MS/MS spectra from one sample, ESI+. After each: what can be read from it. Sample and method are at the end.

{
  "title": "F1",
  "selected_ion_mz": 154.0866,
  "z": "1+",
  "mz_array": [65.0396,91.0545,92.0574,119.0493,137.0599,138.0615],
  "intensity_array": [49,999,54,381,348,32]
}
Level 2: Dopamine | C8H11NO2 | [M+H]+ | NCCc1ccc(O)c(O)c1. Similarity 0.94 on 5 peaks. RT = 21 s.
Peaks:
  137.0599 C8H9O2+ loss of NH3
  119.0493 C8H7O+ loss of H2O + NH3
  91.0545 C7H7+ benzyl/tropylium
  65.0396 C5H5+ loss of C3H7NO2

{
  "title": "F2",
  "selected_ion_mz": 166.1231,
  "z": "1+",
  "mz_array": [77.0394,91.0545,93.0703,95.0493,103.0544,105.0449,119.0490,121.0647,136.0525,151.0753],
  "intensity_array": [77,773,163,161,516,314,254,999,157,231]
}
Ion formula C10H16NO+; adduct and structure open. RT = 27 s.
Peaks:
  121.0647 C8H9O+ loss of C2H7N
  103.0544 C8H7+ loss of C2H9NO
  95.0493 C6H7O+ loss of C4H9N
  93.0703 C7H9+ loss of C3H7NO
  91.0545 C7H7+ loss of C3H9NO
  77.0394 C6H5+ loss of C4H11NO

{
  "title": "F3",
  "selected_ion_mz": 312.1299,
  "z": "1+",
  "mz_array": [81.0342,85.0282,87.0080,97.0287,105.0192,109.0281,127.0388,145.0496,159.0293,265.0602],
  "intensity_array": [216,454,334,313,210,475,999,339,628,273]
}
Ion C11H22NO9+, likely [M+NH4]+ of C11H18O9; structure open. RT = 36 s.
Peaks:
  159.0293 C6H7O5+ loss of C5H15NO4
  145.0496 C6H9O4+ loss of C5H13NO5
  127.0388 C6H7O3+ loss of C5H15NO6
  109.0281 C6H5O2+
  105.0192 C3H5O4+
  97.0287 C5H5O2+
  87.0080 C3H3O3+
  85.0282 C4H5O2+
  81.0342 C5H5O+
Possible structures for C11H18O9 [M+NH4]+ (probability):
  CCOC1OC(COC(=O)CC(=O)O)C(O)C(O)C1O (in silico) 19%
  not listed 81%

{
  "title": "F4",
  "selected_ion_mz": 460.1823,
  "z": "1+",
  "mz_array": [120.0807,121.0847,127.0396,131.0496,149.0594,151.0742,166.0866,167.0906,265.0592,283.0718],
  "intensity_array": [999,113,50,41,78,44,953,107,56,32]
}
Ion C20H30NO11+, likely [M+H]+ of C20H29NO11; structure open. Class: Carboxylic acids and derivatives. RT = 36 s.
Peaks:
  166.0866 C9H12NO2+
  149.0594 C9H9O2+
  131.0496 C9H7O+
  127.0396 C6H7O3+
  120.0807 C8H10N+

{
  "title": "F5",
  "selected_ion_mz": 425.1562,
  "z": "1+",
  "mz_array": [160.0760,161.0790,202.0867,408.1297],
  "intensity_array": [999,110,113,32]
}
Ion C19H25N2O9+, likely [M+H]+ of C19H24N2O9; structure open. RT = 43 s.
Peaks:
  202.0867 C12H12NO2+
  160.0760 C10H10NO+

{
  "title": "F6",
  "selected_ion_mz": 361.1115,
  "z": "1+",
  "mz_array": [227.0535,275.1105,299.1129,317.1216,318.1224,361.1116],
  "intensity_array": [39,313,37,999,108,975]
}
Ion C13H22NaO10+, likely [M+Na]+ of C13H22O10; structure open. RT = 45 s.
Peaks:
  361.1116 precursor
  317.1216 C12H22NaO8+ loss of CO2
  275.1105 C10H20NaO7+ loss of C3H2O3

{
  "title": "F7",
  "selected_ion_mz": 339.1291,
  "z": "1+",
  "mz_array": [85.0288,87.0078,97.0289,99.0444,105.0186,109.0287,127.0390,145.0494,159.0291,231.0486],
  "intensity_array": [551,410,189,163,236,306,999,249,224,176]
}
Ion C13H23O10+, likely [M+H]+ of C13H22O10; structure open. RT = 46 s.
Peaks:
  159.0291 C6H7O5+ loss of C7H16O5
  145.0494 C6H9O4+ loss of C7H14O6
  127.0390 C6H7O3+
  109.0287 C6H5O2+
  105.0186 C3H5O4+
  99.0444 C5H7O2+
  97.0289 C5H5O2+
  87.0078 C3H3O3+
  85.0288 C4H5O2+

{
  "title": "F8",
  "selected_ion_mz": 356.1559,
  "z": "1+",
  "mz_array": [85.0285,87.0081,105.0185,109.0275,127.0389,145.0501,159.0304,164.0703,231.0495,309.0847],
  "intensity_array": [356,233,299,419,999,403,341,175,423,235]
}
Ion C13H26NO10+, likely [M+NH4]+ of C13H22O10; structure open. RT = 47 s.
Peaks:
  164.0703 C9H10NO2+ loss of C4H16O8
  145.0501 C6H9O4+
  127.0389 C6H7O3+
  105.0185 C3H5O4+
  87.0081 C3H3O3+
  85.0285 C4H5O2+

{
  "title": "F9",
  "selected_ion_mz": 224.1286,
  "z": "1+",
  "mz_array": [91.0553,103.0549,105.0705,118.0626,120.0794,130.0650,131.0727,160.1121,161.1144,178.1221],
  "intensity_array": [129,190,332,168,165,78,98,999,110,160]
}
Ion formula C12H18NO3+; adduct and structure open. Class: Carboxylic acids and derivatives. RT = 50 s.
Peaks:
  178.1221 C11H16NO+ loss of CH2O2
  160.1121 C11H14N+ loss of CH2O2 + H2O
  130.0650 C9H8N+ loss of C3H10O3
  105.0705 C8H9+ loss of C4H9NO3
  103.0549 C8H7+ loss of C4H11NO3

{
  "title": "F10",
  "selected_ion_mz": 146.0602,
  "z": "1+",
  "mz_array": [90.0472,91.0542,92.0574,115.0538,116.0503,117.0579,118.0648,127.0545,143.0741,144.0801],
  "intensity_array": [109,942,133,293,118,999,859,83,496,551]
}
Ion formula C9H8NO+; adduct and structure open. Class: Indoles and derivatives. May be an in-source fragment. RT = 57 s.
Peaks:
  118.0648 C8H8N+ loss of CO
  117.0579 C8H7N+•
  116.0503 C8H6N+ loss of CH2O
  91.0542 C7H7+ loss of C2HNO
  90.0472 C7H6+•

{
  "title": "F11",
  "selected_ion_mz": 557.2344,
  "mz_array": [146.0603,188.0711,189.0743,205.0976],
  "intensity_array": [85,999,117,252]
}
Not annotated. RT = 57 s

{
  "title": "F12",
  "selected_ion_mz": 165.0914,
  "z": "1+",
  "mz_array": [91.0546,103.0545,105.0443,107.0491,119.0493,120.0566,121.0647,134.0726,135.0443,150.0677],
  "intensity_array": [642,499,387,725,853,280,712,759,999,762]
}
Ion formula C10H13O2+; adduct and structure open. RT = 59 s.
Peaks:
  150.0677 C9H10O2+•
  135.0443 C8H7O2+ loss of C2H6
  134.0726 C9H10O+•
  121.0647 C8H9O+ loss of C2H4O
  120.0566 C8H8O+•
  119.0493 C8H7O+ loss of C2H6O
  107.0491 C7H7O+ loss of C3H6O
  103.0545 C8H7+ loss of C2H6O2
  91.0546 C7H7+ loss of C3H6O2

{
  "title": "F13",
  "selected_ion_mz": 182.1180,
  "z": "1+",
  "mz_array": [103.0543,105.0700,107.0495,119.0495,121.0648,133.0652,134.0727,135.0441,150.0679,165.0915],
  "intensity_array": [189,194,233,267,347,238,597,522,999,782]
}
Ion formula C10H16NO2+; adduct and structure open. RT = 60 s.
Peaks:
  165.0915 C10H13O2+ loss of NH3
  150.0679 C9H10O2+•
  134.0727 C9H10O+•
  133.0652 C9H9O+ loss of CH7NO
  121.0648 C8H9O+ loss of C2H7NO
  119.0495 C8H7O+ loss of C2H9NO
  107.0495 C7H7O+ loss of C3H9NO
  105.0700 C8H9+ loss of C2H7NO2
  103.0543 C8H7+ loss of C2H9NO2

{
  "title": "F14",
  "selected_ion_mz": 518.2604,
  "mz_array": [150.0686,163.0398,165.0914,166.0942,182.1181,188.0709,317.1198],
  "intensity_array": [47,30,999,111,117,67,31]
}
No annotation. RT = 60 s

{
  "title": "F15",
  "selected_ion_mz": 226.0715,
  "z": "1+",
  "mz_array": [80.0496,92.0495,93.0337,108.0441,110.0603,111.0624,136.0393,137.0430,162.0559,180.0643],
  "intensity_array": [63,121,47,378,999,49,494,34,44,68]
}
Ion C10H12NO5+, likely [M+H]+ of C10H11NO5; structure open. RT = 66 s.
Peaks:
  162.0559 C9H8NO2+ loss of CH2O2 + H2O
  136.0393 C7H6NO2+ loss of C3H6O3
  110.0603 C6H8NO+ loss of C4H4O4
  108.0441 C6H6NO+ loss of C4H6O4
  93.0337 C6H5O+ loss of C4H7NO4
  92.0495 C6H6N+ loss of C4H6O5
  80.0496 C5H6N+ loss of C5H6O5
Possible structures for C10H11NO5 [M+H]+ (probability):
  O=C(CC(O)C(=O)O)Nc1ccccc1O (in silico) 11%
  not listed 89%

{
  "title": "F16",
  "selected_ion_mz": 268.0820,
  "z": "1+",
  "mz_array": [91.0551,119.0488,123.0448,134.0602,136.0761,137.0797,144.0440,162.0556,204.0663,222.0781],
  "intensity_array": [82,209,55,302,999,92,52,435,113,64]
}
Ion C12H14NO6+, likely [M+H]+ of C12H13NO6; structure open. Class: Carboxylic acids and derivatives. RT = 69 s.
Peaks:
  204.0663 C11H10NO3+ loss of CH2O2 + H2O
  162.0556 C9H8NO2+ loss of C3H6O4
  144.0440 C9H6NO+ loss of C3H8O5
  136.0761 C8H10NO+ loss of C4H4O5
  134.0602 C8H8NO+ loss of C4H6O5
  123.0448 C7H7O2+ loss of C5H7NO4
  119.0488 C8H7O+ loss of C4H7NO5
  91.0551 C7H7+ loss of C5H7NO6
Possible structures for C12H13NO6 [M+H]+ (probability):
  O=C(O)CC(=O)NC(Cc1ccc(O)cc1)C(=O)O (in silico) 16%
  not listed 84%

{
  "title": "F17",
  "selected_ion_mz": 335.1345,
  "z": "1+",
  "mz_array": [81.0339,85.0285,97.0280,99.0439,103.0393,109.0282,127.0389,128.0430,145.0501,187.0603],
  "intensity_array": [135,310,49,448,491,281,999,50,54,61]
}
Ion C14H23O9+, likely [M+H]+ of C14H22O9; structure open. RT = 72 s.
Peaks:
  187.0603 C8H11O5+ loss of C6H12O4
  145.0501 C6H9O4+ loss of C8H14O5
  127.0389 C6H7O3+
  109.0282 C6H5O2+
  103.0393 C4H7O3+
  99.0439 C5H7O2+
  97.0280 C5H5O2+
  85.0285 C4H5O2+
  81.0339 C5H5O+

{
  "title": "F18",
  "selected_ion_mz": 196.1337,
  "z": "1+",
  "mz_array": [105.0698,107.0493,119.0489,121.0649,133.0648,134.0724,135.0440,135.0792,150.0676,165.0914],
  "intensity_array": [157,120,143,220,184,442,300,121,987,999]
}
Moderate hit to N-Methylhomoveratrylamine, c1(OC)ccc(CCNC)cc1OC; C11H17NO2 as [M+H]+. The formula is firmer than the structure. Compound class: Benzene and substituted derivatives. RT = 73 s.
Peaks:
  165.0914 C10H13O2+ loss of CH5N
  150.0676 C9H10O2+•
  134.0724 C9H10O+•
  133.0648 C9H9O+ loss of C2H9NO
  121.0649 C8H9O+ loss of C3H9NO
  119.0489 C8H7O+ loss of C3H11NO
  107.0493 C7H7O+ loss of C4H11NO
  105.0698 C8H9+ loss of C3H9NO2

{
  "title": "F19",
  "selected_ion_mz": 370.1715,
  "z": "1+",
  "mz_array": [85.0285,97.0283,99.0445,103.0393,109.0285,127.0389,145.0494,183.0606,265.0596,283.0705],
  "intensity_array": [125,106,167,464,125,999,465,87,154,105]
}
Ion C14H28NO10+, likely [M+NH4]+ of C14H24O10; structure open. Class: Saccharolipids. RT = 73 s.
Peaks:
  145.0494 C6H9O4+
  127.0389 C6H7O3+
  109.0285 C6H5O2+
  103.0393 C4H7O3+
  99.0445 C5H7O2+
  97.0283 C5H5O2+
  85.0285 C4H5O2+
Possible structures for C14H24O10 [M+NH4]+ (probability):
  CCOC1OC(COC(=O)CC(C)(O)CC(=O)O)C(O)C(O)C1O 23%
  CCOC1OC(CO)C(OC(=O)CC(C)(O)CC(=O)O)C(O)C1O 7%
  not listed 70%

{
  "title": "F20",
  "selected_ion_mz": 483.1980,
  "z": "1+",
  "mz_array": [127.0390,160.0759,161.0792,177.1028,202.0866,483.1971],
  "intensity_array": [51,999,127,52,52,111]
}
Ion formula C22H31N2O10+; adduct and structure open. RT = 74 s.
Peaks:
  483.1971 precursor
  202.0866 C12H12NO2+
  177.1028 C10H13N2O+
  160.0759 C10H10NO+
  127.0390 C6H7O3+

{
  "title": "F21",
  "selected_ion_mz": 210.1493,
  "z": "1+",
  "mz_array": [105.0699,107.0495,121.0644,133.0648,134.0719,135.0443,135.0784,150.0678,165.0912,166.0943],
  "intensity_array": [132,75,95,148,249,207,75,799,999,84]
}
Ion formula C12H20NO2+; adduct and structure open. Class: Benzene and substituted derivatives. RT = 84 s.
Peaks:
  165.0912 C10H13O2+ loss of C2H7N
  150.0678 C9H10O2+•
  134.0719 C9H10O+•
  133.0648 C9H9O+ loss of C3H11NO
  121.0644 C8H9O+ loss of C4H11NO
  107.0495 C7H7O+ loss of C5H13NO
  105.0699 C8H9+ loss of C4H11NO2

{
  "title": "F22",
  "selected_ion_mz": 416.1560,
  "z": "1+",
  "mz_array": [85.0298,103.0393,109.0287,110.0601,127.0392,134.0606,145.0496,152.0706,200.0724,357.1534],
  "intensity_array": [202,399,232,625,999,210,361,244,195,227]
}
Ion C18H26NO10+, likely [M+H]+ of C18H25NO10; structure open. RT = 95 s.
Peaks:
  152.0706 C8H10NO2+
  145.0496 C6H9O4+
  134.0606 C8H8NO+
  127.0392 C6H7O3+
  110.0601 C6H8NO+
  109.0287 C6H5O2+
  103.0393 C4H7O3+
Possible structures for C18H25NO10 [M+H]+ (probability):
  CC(O)(CC(=O)O)CC(=O)OCC1OC(Oc2ccc(N)cc2)C(O)C(O)C1O (in silico) 10%
  not listed 90%

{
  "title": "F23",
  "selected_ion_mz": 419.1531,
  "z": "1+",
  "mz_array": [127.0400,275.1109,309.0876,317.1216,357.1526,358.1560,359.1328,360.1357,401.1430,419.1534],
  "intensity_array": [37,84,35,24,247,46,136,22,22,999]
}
Ion C16H28NaO11+, likely [M+Na]+ of C16H28O11; structure open. RT = 103 s.
Peaks:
  419.1534 precursor
  401.1430 C16H26NaO10+ loss of H2O
  359.1328 C14H24NaO9+ loss of C2H4O2
  357.1526 C15H26NaO8+ loss of CH2O3
  317.1216 C12H22NaO8+ loss of C4H6O3
  275.1109 C10H20NaO7+ loss of C6H8O4
  127.0400 C6H7O3+
Possible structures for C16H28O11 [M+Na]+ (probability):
  CC(O)C(C)OC1OC(COC(=O)CC(C)(O)CC(=O)O)C(O)C(O)C1O (in silico) 10%
  not listed 90%

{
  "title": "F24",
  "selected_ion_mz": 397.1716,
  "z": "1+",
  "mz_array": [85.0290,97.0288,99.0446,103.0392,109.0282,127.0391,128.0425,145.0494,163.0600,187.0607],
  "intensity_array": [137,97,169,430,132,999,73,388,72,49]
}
Ion C16H29O11+, likely [M+H]+ of C16H28O11; structure open. RT = 104 s.
Peaks:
  187.0607 C8H11O5+
  163.0600 C6H11O5+
  145.0494 C6H9O4+
  127.0391 C6H7O3+
  109.0282 C6H5O2+
  103.0392 C4H7O3+
  99.0446 C5H7O2+
  97.0288 C5H5O2+
  85.0290 C4H5O2+

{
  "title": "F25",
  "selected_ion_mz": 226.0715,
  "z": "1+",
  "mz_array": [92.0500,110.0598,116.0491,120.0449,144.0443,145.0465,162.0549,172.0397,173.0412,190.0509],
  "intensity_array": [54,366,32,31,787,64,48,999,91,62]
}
Ion formula C10H12NO5+; adduct and structure open. RT = 110 s.
Peaks:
  190.0509 C10H8NO3+ loss of 2 H2O
  172.0397 C10H6NO2+ loss of 3 H2O
  162.0549 C9H8NO2+ loss of CH2O2 + H2O
  144.0443 C9H6NO+ loss of CH6O4
  110.0598 C6H8NO+ loss of C4H4O4
  92.0500 C6H6N+ loss of C4H6O5

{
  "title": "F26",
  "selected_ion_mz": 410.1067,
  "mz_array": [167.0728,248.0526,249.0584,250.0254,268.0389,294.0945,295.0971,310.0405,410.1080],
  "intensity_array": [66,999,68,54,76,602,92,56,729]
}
Not annotated. RT = 110 s

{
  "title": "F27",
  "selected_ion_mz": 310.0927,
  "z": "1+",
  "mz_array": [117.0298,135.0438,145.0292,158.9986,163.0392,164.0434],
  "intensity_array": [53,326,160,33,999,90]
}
Ion formula C14H16NO7+; adduct and structure open. RT = 119 s.
Peaks:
  163.0392 C9H7O3+ loss of C5H9NO4
  145.0292 C9H5O2+ loss of C5H11NO5
  135.0438 C8H7O2+ loss of C6H9NO5

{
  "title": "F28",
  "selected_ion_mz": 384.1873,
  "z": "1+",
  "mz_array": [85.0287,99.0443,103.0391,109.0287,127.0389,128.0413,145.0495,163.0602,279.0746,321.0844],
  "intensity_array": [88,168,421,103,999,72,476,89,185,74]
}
Ion C15H30NO10+, likely [M+NH4]+ of C15H26O10; structure open. Class: Saccharolipids. RT = 163 s.
Peaks:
  163.0602 C6H11O5+
  145.0495 C6H9O4+
  127.0389 C6H7O3+
  109.0287 C6H5O2+
  103.0391 C4H7O3+
  99.0443 C5H7O2+
  85.0287 C4H5O2+
Possible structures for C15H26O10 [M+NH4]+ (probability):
  CC(C)OC1OC(COC(=O)CC(C)(O)CC(=O)O)C(O)C(O)C1O 17%
  CC(C)OC1OC(CO)C(OC(=O)CC(C)(O)CC(=O)O)C(O)C1O 7%
  not listed 76%

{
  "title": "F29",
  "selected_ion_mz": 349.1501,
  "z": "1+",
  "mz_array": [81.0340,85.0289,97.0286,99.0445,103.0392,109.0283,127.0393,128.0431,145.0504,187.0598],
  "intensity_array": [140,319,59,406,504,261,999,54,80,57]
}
Ion formula C15H25O9+; adduct and structure open. RT = 164 s.
Peaks:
  187.0598 C8H11O5+ loss of C7H14O4
  145.0504 C6H9O4+
  127.0393 C6H7O3+
  109.0283 C6H5O2+
  103.0392 C4H7O3+
  99.0445 C5H7O2+
  97.0286 C5H5O2+
  85.0289 C4H5O2+
  81.0340 C5H5O+
Possible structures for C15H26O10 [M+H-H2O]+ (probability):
  CC(C)OC1OC(COC(=O)CC(C)(O)CC(=O)O)C(O)C(O)C1O 30%
  CC(C)OC1OC(CO)C(OC(=O)CC(C)(O)CC(=O)O)C(O)C1O 7%
  not listed 63%

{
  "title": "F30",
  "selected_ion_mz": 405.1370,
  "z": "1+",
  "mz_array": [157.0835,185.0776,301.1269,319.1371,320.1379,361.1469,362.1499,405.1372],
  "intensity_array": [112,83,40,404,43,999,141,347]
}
Ion C15H26NaO11+, likely [M+Na]+ of C15H26O11; structure open. RT = 167 s.
Peaks:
  405.1372 precursor
  361.1469 C14H26NaO9+ loss of CO2
  319.1371 C12H24NaO8+ loss of C3H2O3
  301.1269 C12H22NaO7+ loss of C3H4O4
  157.0835 C6H14NaO3+

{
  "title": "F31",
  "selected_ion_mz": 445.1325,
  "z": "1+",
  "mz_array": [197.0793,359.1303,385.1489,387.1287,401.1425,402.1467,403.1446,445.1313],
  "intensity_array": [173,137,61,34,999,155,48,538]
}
Ion C17H26NaO12+, likely [M+Na]+ of C17H26O12; structure open. RT = 186 s.
Peaks:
  445.1313 precursor
  401.1425 C16H26NaO10+ loss of CO2
  197.0793 C8H14NaO4+

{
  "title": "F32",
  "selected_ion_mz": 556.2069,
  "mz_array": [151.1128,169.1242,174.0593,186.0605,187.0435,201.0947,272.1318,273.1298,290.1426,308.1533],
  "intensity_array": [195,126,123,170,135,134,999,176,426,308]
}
Unknown. RT = 188 s

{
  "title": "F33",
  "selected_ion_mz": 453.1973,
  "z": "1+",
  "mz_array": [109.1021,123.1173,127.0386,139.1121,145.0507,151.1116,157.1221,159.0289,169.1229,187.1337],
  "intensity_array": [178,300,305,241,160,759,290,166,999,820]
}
Ion formula C19H33O12+; adduct and structure open. RT = 199 s.
Peaks:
  187.1337 C10H19O3+
  169.1229 C10H17O2+
  159.0289 C6H7O5+
  157.1221 C9H17O2+
  151.1116 C10H15O+
  145.0507 C6H9O4+
  139.1121 C9H15O+
  127.0386 C6H7O3+
  123.1173 C9H15+
  109.1021 C8H13+

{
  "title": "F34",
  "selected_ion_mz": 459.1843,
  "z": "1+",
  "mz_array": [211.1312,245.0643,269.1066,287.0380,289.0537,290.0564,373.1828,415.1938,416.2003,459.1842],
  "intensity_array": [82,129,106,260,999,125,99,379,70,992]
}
Ion C19H32NaO11+, likely [M+Na]+ of C19H32O11; structure open. RT = 202 s.
Peaks:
  459.1842 precursor
  415.1938 C18H32NaO9+ loss of CO2
  373.1828 C16H30NaO8+ loss of C3H2O3
  289.0537 C9H14NaO9+ loss of C10H18O2
  287.0380 C9H12NaO9+ loss of C10H20O2
  245.0643 C8H14NaO7+
  211.1312 C10H20NaO3+

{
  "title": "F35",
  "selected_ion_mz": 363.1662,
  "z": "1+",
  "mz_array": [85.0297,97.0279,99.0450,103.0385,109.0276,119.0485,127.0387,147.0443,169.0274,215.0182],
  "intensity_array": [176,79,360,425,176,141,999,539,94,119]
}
Ion formula C16H27O9+; adduct and structure open. RT = 206 s.
Peaks:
  147.0443 C9H7O2+
  127.0387 C6H7O3+
  119.0485 C8H7O+
  109.0276 C6H5O2+
  103.0385 C4H7O3+
  99.0450 C5H7O2+
  97.0279 C5H5O2+

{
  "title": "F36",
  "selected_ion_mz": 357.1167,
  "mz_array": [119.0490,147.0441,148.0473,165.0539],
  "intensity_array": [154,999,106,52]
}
Not annotated. RT = 208 s

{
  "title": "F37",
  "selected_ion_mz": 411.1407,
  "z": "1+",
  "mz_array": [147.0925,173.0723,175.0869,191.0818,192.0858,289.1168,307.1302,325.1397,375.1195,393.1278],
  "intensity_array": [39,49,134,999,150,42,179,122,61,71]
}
Ion C18H23N2O9+, likely [M+H]+ of C18H22N2O9; structure open. Class: Diazanaphthalenes. RT = 218 s.
Peaks:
  375.1195 C18H19N2O7+ loss of 2 H2O
  325.1397 C15H21N2O6+ loss of C3H2O3
  307.1302 C15H19N2O5+ loss of C3H4O4
  191.0818 C10H11N2O2+
  175.0869 C10H11N2O+
Possible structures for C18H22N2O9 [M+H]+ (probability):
  Cc1cc2[nH]c(=O)c(=O)n(CC(O)C(O)C(O)COC(=O)CC(=O)O)c2cc1C (in silico) 19%
  not listed 81%

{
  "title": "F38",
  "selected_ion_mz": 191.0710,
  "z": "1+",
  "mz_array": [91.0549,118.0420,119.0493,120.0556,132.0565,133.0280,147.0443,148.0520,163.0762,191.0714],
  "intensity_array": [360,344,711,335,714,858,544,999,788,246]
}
Ion formula C11H11O3+; adduct and structure open. RT = 220 s.
Peaks:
  191.0714 precursor
  163.0762 C10H11O2+ loss of CO
  148.0520 C9H8O2+•
  147.0443 C9H7O2+ loss of C2H4O
  133.0280 C8H5O2+ loss of C3H6O
  132.0565 C9H8O+•
  119.0493 C8H7O+ loss of C3H4O2
  118.0420 C8H6O+•
  91.0549 C7H7+ loss of C4H4O3

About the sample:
Source given for the study: food metagenome
MS platform: maXis
Method: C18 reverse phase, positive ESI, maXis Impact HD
Extract: ethanol-water
Material: food
Project: GFOP - Food - Plate1-26;28
